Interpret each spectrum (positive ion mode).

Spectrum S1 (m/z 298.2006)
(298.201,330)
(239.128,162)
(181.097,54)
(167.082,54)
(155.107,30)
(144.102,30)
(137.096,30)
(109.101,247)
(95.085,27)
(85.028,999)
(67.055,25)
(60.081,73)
Fragments are those of a acylcarnitine. Mass fits CAR 9:2, C16H27NO4, as [M+H]+. tR 3.6 min.
Assigned peaks: 298.201 C16H28NO4+ (precursor); 239.128 C13H19O4+ loss of C3H9N; 109.101 C8H13+; 85.028 C4H5O2+; 60.081 C3H10N+

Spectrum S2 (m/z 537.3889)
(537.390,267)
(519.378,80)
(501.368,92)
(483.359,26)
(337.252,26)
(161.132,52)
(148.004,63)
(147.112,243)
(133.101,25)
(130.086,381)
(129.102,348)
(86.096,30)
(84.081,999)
Likely formula C30H52N2O6 ([M+H]+, ion C30H53N2O6+). Likely class: Steroids and steroid derivatives. Estimated probability 0.97. tR 3.6 min.
Assigned peaks: 537.390 C30H53N2O6+ (precursor); 519.378 C30H51N2O5+ loss of H2O; 501.368 C30H49N2O4+ loss of 2 H2O; 161.132 C12H17+; 147.112 C6H15N2O2+; 130.086 C6H12NO2+; 129.102 C6H13N2O+; 84.081 C5H10N+
Candidates for C30H52N2O6 [M+H]+, with the chance of each: 0.07 Lys-bMCA, CC(CCC(=O)NC(CCCCN)C(=O)O)C1CCC2C3C(O)C(O)C4CC(O)CCC4(C)C3CCC12C (in silico); 0.05 Lys-CA, CC(CCC(=O)NC(CCCCN)C(=O)O)C1CCC2C3C(O)CC4CC(O)CCC4(C)C3CC(O)C12C; 0.88 other

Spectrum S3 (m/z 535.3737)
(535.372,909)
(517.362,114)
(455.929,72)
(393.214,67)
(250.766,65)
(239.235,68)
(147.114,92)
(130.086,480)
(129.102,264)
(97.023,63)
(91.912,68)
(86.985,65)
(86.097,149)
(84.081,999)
Ion formula C30H51N2O6+; adduct and structure open. Estimated probability 0.95. tR 3.6 min.
Assigned peaks: 535.372 C30H51N2O6+ (precursor); 517.362 C30H49N2O5+ loss of H2O; 130.086 C6H12NO2+; 129.102 C6H13N2O+; 86.097 C5H12N+; 84.081 C5H10N+

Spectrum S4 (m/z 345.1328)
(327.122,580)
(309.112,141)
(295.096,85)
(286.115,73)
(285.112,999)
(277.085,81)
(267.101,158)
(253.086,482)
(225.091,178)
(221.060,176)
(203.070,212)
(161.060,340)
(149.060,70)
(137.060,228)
Likely formula C19H20O6 ([M+H]+, ion C19H21O6+). Estimated probability 0.76. tR 3.7 min.
Assigned peaks: 327.122 C19H19O5+ loss of H2O; 309.112 C19H17O4+ loss of 2 H2O; 295.096 C18H15O4+ loss of CH6O2; 285.112 C17H17O4+ loss of C2H4O2; 277.085 C18H13O3+ loss of CH8O3; 267.101 C17H15O3+ loss of C2H6O3; 253.086 C16H13O3+ loss of C3H8O3; 225.091 C15H13O2+; 203.070 C12H11O3+; 161.060 C10H9O2+; 149.060 C9H9O2+; 137.060 C8H9O2+

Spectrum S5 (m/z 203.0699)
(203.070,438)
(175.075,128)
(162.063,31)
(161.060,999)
Ion formula C12H11O3+; adduct and structure open. Estimated probability 0.99. tR 3.8 min.
Assigned peaks: 203.070 C12H11O3+ (precursor); 175.075 C11H11O2+ loss of CO; 161.060 C10H9O2+ loss of C2H2O

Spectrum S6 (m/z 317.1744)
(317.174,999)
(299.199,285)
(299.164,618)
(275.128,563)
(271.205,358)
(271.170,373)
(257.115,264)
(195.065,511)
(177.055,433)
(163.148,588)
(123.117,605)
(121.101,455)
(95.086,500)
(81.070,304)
Ion formula C19H25O4+; adduct and structure open. Estimated probability 1.00. tR 3.8 min.
Assigned peaks: 317.174 C19H25O4+ (precursor); 299.164 C19H23O3+ loss of H2O; 275.128 C16H19O4+ loss of C3H6; 271.170 C18H23O2+ loss of CH2O2; 195.065 C10H11O4+; 177.055 C10H9O3+; 163.148 C12H19+; 123.117 C9H15+; 121.101 C9H13+; 95.086 C7H11+; 81.070 C6H9+

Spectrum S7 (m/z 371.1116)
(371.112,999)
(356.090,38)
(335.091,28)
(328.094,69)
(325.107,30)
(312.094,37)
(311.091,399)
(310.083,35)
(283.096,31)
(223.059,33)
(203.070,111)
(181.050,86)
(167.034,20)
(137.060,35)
Ion formula C20H19O7+; adduct and structure open. Estimated probability 0.99. tR 3.8 min.
Assigned peaks: 371.112 C20H19O7+ (precursor); 335.091 C20H15O5+ loss of 2 H2O; 328.094 C18H16O6+•; 325.107 C19H17O5+ loss of CH2O2; 311.091 C18H15O5+ loss of C2H4O2; 283.096 C17H15O4+ loss of C3H4O3; 223.059 C11H11O5+; 203.070 C12H11O3+; 181.050 C9H9O4+; 167.034 C8H7O4+; 137.060 C8H9O2+

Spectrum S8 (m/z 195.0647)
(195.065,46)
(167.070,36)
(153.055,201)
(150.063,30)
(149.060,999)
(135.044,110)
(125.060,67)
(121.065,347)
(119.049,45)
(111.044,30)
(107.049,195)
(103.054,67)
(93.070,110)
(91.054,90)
Ion formula C10H11O4+; adduct and structure open. Estimated probability 1.00. May be an in-source fragment of S6. tR 3.8 min.
Assigned peaks: 195.065 C10H11O4+ (precursor); 153.055 C8H9O3+ loss of C2H2O; 149.060 C9H9O2+ loss of CH2O2; 135.044 C8H7O2+ loss of C2H4O2; 125.060 C7H9O2+ loss of C3H2O2; 121.065 C8H9O+ loss of C2H2O3; 119.049 C8H7O+ loss of C2H4O3; 107.049 C7H7O+ loss of C3H4O3; 103.054 C8H7+ loss of C2H4O4; 93.070 C7H9+; 91.054 C7H7+

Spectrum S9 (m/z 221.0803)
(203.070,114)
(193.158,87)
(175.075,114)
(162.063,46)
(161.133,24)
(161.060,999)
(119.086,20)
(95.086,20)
Likely formula C12H12O4 ([M+H]+, ion C12H13O4+). Estimated probability 0.75. tR 3.8 min.
Assigned peaks: 203.070 C12H11O3+ loss of H2O; 175.075 C11H11O2+ loss of CH2O2; 161.060 C10H9O2+ loss of C2H4O2
Candidates for C12H12O4 [M+H]+, with the chance of each: 0.07 2-(6-methoxy-3-oxo-1,2-dihydroinden-1-yl)acetic acid, COc1ccc2c(c1)C(CC(=O)O)CC2=O; 0.04 3-acetyl-6-methoxy-3,4-dihydroisochromen-1-one, COc1ccc2c(c1)CC(C(C)=O)OC2=O; 0.89 other

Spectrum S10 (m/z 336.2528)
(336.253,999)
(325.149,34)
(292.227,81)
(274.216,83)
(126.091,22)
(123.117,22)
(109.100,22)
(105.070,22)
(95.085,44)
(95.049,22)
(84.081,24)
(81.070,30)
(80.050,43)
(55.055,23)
Ion formula C20H34NO3+; adduct and structure open. Estimated probability 0.98. tR 3.8 min.
Assigned peaks: 336.253 C20H34NO3+ (precursor); 292.227 C18H30NO2+ loss of C2H4O; 274.216 C18H28NO+ loss of C2H6O2; 126.091 C7H12NO+; 123.117 C9H15+; 109.100 C8H13+; 105.070 C8H9+; 95.085 C7H11+; 95.049 C6H7O+; 84.081 C5H10N+; 81.070 C6H9+; 80.050 C5H6N+; 55.055 C4H7+

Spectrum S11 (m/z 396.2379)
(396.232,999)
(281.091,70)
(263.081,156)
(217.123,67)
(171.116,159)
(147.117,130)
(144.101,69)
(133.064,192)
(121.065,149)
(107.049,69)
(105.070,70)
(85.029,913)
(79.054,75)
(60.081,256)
acylcarnitine; CAR 14:4;O2; C21H33NO6; [M+H]+. tR 3.9 min.
Assigned peaks: 217.123 C14H17O2+; 171.116 C13H15+; 147.117 C11H15+; 144.101 C7H14NO2+; 133.064 C9H9O+; 121.065 C8H9O+; 107.049 C7H7O+; 105.070 C8H9+; 85.029 C4H5O2+; 79.054 C6H7+; 60.081 C3H10N+

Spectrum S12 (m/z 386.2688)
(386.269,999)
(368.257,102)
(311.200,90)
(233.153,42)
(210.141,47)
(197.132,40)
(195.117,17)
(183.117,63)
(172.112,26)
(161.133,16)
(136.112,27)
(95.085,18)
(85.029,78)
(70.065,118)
Ion formula probably C24H36NO3+. Estimated probability 0.78. tR 3.9 min.
Assigned peaks: 386.269 C24H36NO3+ (precursor); 368.257 C24H34NO2+ loss of H2O; 311.200 C21H27O2+ loss of C3H9NO; 233.153 C15H21O2+; 210.141 C16H18+•; 197.132 C15H17+; 195.117 C15H15+; 183.117 C14H15+; 172.112 C12H14N+; 161.133 C12H17+; 136.112 C9H14N+; 95.085 C7H11+; 85.029 C4H5O2+; 70.065 C4H8N+

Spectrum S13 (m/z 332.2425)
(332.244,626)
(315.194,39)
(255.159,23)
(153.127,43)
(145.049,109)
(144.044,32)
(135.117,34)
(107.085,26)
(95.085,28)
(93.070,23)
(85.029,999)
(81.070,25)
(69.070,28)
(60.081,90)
Fragments are those of a acylcarnitine. Mass fits CAR 10:0;O, C17H33NO5, as [M+H]+. tR 3.9 min.
Assigned peaks: 332.244 C17H34NO5+ (precursor); 153.127 C10H17O+; 145.049 C6H9O4+; 85.029 C4H5O2+; 60.081 C3H10N+

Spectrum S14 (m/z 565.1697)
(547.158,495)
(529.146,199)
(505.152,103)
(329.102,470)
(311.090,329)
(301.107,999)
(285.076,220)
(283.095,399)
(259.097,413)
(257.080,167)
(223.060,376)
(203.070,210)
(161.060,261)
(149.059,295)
Likely formula C30H28O11 ([M+H]+, ion C30H29O11+). Estimated probability 0.90. tR 4.0 min.
Assigned peaks: 547.158 C30H27O10+ loss of H2O; 505.152 C28H25O9+ loss of C2H4O2; 329.102 C18H17O6+; 311.090 C18H15O5+; 301.107 C17H17O5+; 285.076 C16H13O5+; 283.095 C17H15O4+; 259.097 C15H15O4+; 257.080 C15H13O4+; 223.060 C11H11O5+; 203.070 C12H11O3+; 161.060 C10H9O2+; 149.059 C9H9O2+

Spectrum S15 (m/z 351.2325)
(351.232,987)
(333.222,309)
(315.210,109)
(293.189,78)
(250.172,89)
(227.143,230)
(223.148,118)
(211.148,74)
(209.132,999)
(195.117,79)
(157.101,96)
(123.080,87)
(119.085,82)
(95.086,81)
Ion formula probably C24H31O2+. Estimated probability 0.73. tR 4.0 min.
Assigned peaks: 351.232 C24H31O2+ (precursor); 333.222 C24H29O+ loss of H2O; 315.210 C24H27+ loss of 2 H2O; 293.189 C21H25O+ loss of C3H6O; 227.143 C16H19O+; 223.148 C17H19+; 211.148 C16H19+; 209.132 C16H17+; 195.117 C15H15+; 157.101 C12H13+; 123.080 C8H11O+; 119.085 C9H11+; 95.086 C7H11+

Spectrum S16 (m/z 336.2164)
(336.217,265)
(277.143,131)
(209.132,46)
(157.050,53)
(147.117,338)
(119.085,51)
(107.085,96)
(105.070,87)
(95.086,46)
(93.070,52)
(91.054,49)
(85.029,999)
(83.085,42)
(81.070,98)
Ion formula C19H30NO4+; adduct and structure open. Estimated probability 1.00. tR 4.0 min.
Assigned peaks: 336.217 C19H30NO4+ (precursor); 277.143 C16H21O4+ loss of C3H9N; 209.132 C16H17+; 157.050 C7H9O4+; 147.117 C11H15+; 119.085 C9H11+; 107.085 C8H11+; 105.070 C8H9+; 95.086 C7H11+; 93.070 C7H9+; 91.054 C7H7+; 85.029 C4H5O2+; 83.085 C6H11+; 81.070 C6H9+

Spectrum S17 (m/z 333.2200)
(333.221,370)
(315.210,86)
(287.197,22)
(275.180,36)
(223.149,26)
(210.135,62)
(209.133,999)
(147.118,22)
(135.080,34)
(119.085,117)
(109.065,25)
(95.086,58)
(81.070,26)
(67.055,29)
Level 4: C24H29O+. Possibly an in-source product of S15. tR 4.0 min.
Assigned peaks: 333.221 C24H29O+ (precursor); 315.210 C24H27+ loss of H2O; 209.133 C16H17+; 119.085 C9H11+; 95.086 C7H11+

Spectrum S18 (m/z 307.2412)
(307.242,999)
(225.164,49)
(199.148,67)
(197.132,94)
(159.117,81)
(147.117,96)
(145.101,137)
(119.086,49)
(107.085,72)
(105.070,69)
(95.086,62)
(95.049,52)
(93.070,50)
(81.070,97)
Ion formula C23H31+; adduct and structure open. Possibly formed in the source. Estimated probability 0.94. tR 4.1 min.
Assigned peaks: 307.242 C23H31+ (precursor); 225.164 C17H21+ loss of C6H10; 199.148 C15H19+; 197.132 C15H17+; 159.117 C12H15+; 147.117 C11H15+; 145.101 C11H13+; 119.086 C9H11+; 107.085 C8H11+; 105.070 C8H9+; 95.086 C7H11+; 93.070 C7H9+; 81.070 C6H9+

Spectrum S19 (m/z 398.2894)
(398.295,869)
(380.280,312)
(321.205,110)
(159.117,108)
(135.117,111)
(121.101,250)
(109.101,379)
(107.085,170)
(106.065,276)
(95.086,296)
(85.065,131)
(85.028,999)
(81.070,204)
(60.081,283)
acylcarnitine; CAR 15:2;O; C22H39NO5; [M+H]+. tR 4.1 min.
Assigned peaks: 398.295 C22H40NO5+ (precursor); 380.280 C22H38NO4+ loss of H2O; 321.205 C19H29O4+ loss of C3H11NO; 159.117 C12H15+; 135.117 C10H15+; 121.101 C9H13+; 109.101 C8H13+; 107.085 C8H11+; 106.065 C7H8N+; 95.086 C7H11+; 85.065 C5H9O+; 85.028 C4H5O2+; 81.070 C6H9+; 60.081 C3H10N+

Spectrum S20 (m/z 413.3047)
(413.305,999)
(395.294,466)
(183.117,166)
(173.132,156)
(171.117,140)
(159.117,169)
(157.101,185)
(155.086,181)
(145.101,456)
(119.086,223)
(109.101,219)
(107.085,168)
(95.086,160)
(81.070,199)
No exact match. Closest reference: Dehydroeburicoic acid, C=C(CCC(C(=O)O)C1CCC2(C)C3=CCC4C(C)(CCC(O)C4(C)C)C3=CCC12C)C(C)C ([M+H]+ 469.3676), shifted by -56.0626 (-C4H8). That gives C27H40O3 ([M+H]+). Treat the relationship as a lead only. tR 4.1 min.
Assigned peaks: 413.305 C27H41O3+ (precursor); 183.117 C14H15+; 173.132 C13H17+; 171.117 C13H15+; 159.117 C12H15+; 157.101 C12H13+; 155.086 C12H11+; 145.101 C11H13+; 119.086 C9H11+; 109.101 C8H13+; 107.085 C8H11+; 95.086 C7H11+; 81.070 C6H9+

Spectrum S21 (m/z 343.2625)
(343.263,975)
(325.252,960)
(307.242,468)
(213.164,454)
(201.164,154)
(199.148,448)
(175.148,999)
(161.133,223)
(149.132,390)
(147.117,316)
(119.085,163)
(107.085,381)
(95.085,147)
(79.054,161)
Ion formula C23H35O2+; adduct and structure open. Estimated probability 1.00. tR 4.2 min.
Assigned peaks: 343.263 C23H35O2+ (precursor); 325.252 C23H33O+ loss of H2O; 307.242 C23H31+ loss of 2 H2O; 213.164 C16H21+; 201.164 C15H21+; 199.148 C15H19+; 175.148 C13H19+; 161.133 C12H17+; 149.132 C11H17+; 147.117 C11H15+; 119.085 C9H11+; 107.085 C8H11+; 95.085 C7H11+; 79.054 C6H7+
Candidates for C23H34O2 [M+H]+, with the chance of each: 0.23 CC12CCC(O)CC1CCC1C2CCC23CC4CC4C(=O)C2CCC13; 0.07 CC12CCC(O)CC1=CCC1C2CCC2(C)C1CC1CCCC(=O)C12; 0.04 C#CC1(O)CCC2(C)C(CCC3C2CCC2(C)C(C(C)=O)CCC32)C1; 0.66 other

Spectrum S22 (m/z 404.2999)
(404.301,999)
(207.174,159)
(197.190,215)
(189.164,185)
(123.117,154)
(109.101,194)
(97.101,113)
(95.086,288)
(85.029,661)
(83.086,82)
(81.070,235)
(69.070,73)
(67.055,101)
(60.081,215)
Fragments are those of a acylcarnitine. Mass fits CAR 14:0;O2, C21H41NO6, as [M+H]+. The places of the oxygens and of any double bond are not determined. tR 4.3 min.
Assigned peaks: 404.301 C21H42NO6+ (precursor); 207.174 C14H23O+; 197.190 C13H25O+; 189.164 C14H21+; 123.117 C9H15+; 109.101 C8H13+; 97.101 C7H13+; 95.086 C7H11+; 85.029 C4H5O2+; 83.086 C6H11+; 81.070 C6H9+; 69.070 C5H9+; 67.055 C5H7+; 60.081 C3H10N+

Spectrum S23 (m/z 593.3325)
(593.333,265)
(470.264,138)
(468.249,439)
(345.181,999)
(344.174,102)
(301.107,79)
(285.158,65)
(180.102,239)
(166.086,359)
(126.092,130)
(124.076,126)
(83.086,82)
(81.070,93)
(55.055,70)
Likely formula C33H44N4O6 ([M+H]+, ion C33H45N4O6+). Estimated probability 0.99. tR 4.3 min.
Assigned peaks: 593.333 C33H45N4O6+ (precursor); 470.264 C26H36N3O5+; 468.249 C26H34N3O5+; 345.181 C19H25N2O4+; 344.174 C19H24N2O4+•; 285.158 C17H21N2O2+; 180.102 C10H14NO2+; 166.086 C9H12NO2+; 126.092 C7H12NO+; 124.076 C7H10NO+; 83.086 C6H11+; 81.070 C6H9+; 55.055 C4H7+
Candidates for C33H44N4O6 [M+H]+, with the chance of each: 0.33 Urobilinogen, CCC1=C(C)C(Cc2[nH]c(Cc3[nH]c(CC4NC(=O)C(C)=C4CC)c(C)c3CCC(=O)O)c(CCC(=O)O)c2C)NC1=O; 0.67 other

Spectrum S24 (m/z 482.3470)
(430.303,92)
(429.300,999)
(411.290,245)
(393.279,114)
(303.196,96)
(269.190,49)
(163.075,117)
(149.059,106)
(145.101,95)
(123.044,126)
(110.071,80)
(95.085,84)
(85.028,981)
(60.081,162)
Fragments are those of a acylcarnitine. Mass fits CAR 20:3;O2, C27H47NO6, as [M+H]+. tR 4.3 min.
Assigned peaks: 429.300 C27H41O4+ loss of 2 H2O + NH3; 411.290 C27H39O3+ loss of H9NO3; 393.279 C27H37O2+ loss of H11NO4; 163.075 C10H11O2+; 149.059 C9H9O2+; 145.101 C11H13+; 123.044 C7H7O2+; 95.085 C7H11+; 85.028 C4H5O2+; 60.081 C3H10N+

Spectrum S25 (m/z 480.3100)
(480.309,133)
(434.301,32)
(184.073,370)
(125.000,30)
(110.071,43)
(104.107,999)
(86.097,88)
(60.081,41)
[M+H]+ of LPC 15:1, C23H46NO7P (rule-based lipid annotation). tR 4.4 min.
Assigned peaks: 480.309 C23H47NO7P+ (precursor); 184.073 C5H15NO4P+; 104.107 C5H14NO+; 86.097 C5H12N+; 60.081 C3H10N+

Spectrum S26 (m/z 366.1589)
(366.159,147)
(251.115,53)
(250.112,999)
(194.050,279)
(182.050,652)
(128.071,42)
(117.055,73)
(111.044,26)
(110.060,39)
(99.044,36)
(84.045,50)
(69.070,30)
Likely formula C16H23N5O3S ([M+H]+, ion C16H24N5O3S+). Estimated probability 0.94. tR 4.4 min.
Assigned peaks: 366.159 C16H24N5O3S+ (precursor); 250.112 C11H16N5S+; 194.050 C7H8N5S+; 182.050 C6H8N5S+; 128.071 C6H10NO2+; 117.055 C5H9O3+; 84.045 C4H6NO+
Candidates for C16H23N5O3S [M+H]+, with the chance of each: 0.19 CSc1nc(NCC=C(C)C)c2ncn(C3CC(O)C(CO)O3)c2n1 (in silico); 0.81 other

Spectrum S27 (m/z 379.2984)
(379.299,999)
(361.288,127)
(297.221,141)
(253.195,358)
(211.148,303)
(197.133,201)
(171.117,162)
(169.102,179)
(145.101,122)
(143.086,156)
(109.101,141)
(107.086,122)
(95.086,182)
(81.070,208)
Ion formula C27H39O+; adduct and structure open. Likely class: Steroids and steroid derivatives. Estimated probability 1.00. tR 4.4 min.
Assigned peaks: 379.299 C27H39O+ (precursor); 361.288 C27H37+ loss of H2O; 297.221 C21H29O+ loss of C6H10; 253.195 C19H25+; 211.148 C16H19+; 197.133 C15H17+; 171.117 C13H15+; 169.102 C13H13+; 145.101 C11H13+; 143.086 C11H11+; 109.101 C8H13+; 107.086 C8H11+; 95.086 C7H11+; 81.070 C6H9+

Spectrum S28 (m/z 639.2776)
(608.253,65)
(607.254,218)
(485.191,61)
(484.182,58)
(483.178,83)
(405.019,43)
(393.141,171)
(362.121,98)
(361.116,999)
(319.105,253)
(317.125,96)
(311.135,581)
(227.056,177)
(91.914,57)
Likely formula C34H40N4O7 ([M+Na]+, ion C34H40N4NaO7+). Another ion of the same compound would help confirm this. Estimated probability 0.91. tR 4.6 min.
Assigned peaks: 607.254 C33H36N4NaO6+ loss of CH4O; 319.105 C17H16N2NaO3+; 227.056 C11H7N4O2+

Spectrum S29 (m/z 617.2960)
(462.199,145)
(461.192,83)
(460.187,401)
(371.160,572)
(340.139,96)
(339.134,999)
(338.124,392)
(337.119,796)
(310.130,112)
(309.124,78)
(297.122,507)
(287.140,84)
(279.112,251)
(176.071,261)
Likely formula C34H40N4O7 ([M+H]+, ion C34H41N4O7+). Likely class: Tetrapyrroles and derivatives. Estimated probability 0.95. tR 4.7 min.
Assigned peaks: 460.187 C26H26N3O5+; 371.160 C20H23N2O5+; 339.134 C19H19N2O4+; 337.119 C19H17N2O4+; 310.130 C15H20NO6+; 309.124 C18H17N2O3+; 297.122 C17H17N2O3+; 287.140 C16H19N2O3+; 279.112 C17H15N2O2+; 176.071 C10H10NO2+
Candidates for C34H40N4O7 [M+H]+, with the chance of each: 0.20 C=CC1=C(C)C(Cc2[nH]c(C3c4[nH]c(CC5NC(=O)C(C)=C5CC)c(C)c4C(=O)C3C(=O)OC)c(CCC(=O)O)c2C)NC1=O (in silico); 0.80 other

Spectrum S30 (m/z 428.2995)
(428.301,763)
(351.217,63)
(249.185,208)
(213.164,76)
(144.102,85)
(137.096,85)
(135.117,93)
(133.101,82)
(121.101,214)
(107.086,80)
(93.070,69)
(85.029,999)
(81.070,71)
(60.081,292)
Lipid: CAR 16:2;O2 (C23H41NO6, [M+H]+). tR 4.7 min.
Assigned peaks: 428.301 C23H42NO6+ (precursor); 351.217 C20H31O5+ loss of C3H11NO; 249.185 C16H25O2+; 213.164 C16H21+; 144.102 C7H14NO2+; 137.096 C9H13O+; 135.117 C10H15+; 133.101 C10H13+; 121.101 C9H13+; 107.086 C8H11+; 93.070 C7H9+; 85.029 C4H5O2+; 81.070 C6H9+; 60.081 C3H10N+

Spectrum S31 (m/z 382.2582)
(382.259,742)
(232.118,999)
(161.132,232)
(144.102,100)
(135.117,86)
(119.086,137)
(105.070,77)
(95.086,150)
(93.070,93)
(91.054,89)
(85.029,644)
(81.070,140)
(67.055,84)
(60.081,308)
[M+H]+ of CAR 14:3;O, C21H35NO5 (rule-based lipid annotation). tR 4.7 min.
Assigned peaks: 382.259 C21H36NO5+ (precursor); 232.118 C10H18NO5+; 161.132 C12H17+; 144.102 C7H14NO2+; 135.117 C10H15+; 119.086 C9H11+; 105.070 C8H9+; 95.086 C7H11+; 93.070 C7H9+; 91.054 C7H7+; 85.029 C4H5O2+; 81.070 C6H9+; 67.055 C5H7+; 60.081 C3H10N+

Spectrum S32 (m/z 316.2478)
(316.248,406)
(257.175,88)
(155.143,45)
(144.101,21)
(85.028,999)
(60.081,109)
CAR 10:0, C17H33NO4, [M+H]+ (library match). tR 4.7 min.
Assigned peaks: 316.248 C17H34NO4+ (precursor); 257.175 C14H25O4+ loss of C3H9N; 155.143 C10H19O+; 144.101 C7H14NO2+; 85.028 C4H5O2+; 60.081 C3H10N+

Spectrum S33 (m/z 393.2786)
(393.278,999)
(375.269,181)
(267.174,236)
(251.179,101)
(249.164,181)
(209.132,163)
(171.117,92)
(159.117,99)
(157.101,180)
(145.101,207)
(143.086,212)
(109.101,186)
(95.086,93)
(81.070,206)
Ion formula C27H37O2+; adduct and structure open. Estimated probability 0.97. tR 4.7 min.
Assigned peaks: 393.278 C27H37O2+ (precursor); 375.269 C27H35O+ loss of H2O; 267.174 C19H23O+; 251.179 C19H23+; 249.164 C19H21+; 209.132 C16H17+; 171.117 C13H15+; 159.117 C12H15+; 157.101 C12H13+; 145.101 C11H13+; 143.086 C11H11+; 109.101 C8H13+; 95.086 C7H11+; 81.070 C6H9+

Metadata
Sample origin: Mus musculus
Acquired on: Q Exactive
Preparation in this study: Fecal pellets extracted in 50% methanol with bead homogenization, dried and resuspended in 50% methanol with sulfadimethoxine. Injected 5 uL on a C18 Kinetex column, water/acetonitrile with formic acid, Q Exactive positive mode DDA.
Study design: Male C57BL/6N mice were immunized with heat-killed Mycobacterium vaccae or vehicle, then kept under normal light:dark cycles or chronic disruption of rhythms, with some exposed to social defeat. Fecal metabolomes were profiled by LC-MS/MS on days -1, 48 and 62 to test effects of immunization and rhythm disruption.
Latitude and longitude as deposited: 40.10 N, 107.25 W
Setting: normal light:dark cycle
Material: feces
Time: day 48
Method: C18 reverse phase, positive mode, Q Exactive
Strain: C57BL/6N
Social defeat: SHC
Treatment: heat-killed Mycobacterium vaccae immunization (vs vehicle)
Study: ONR Primary - Stool
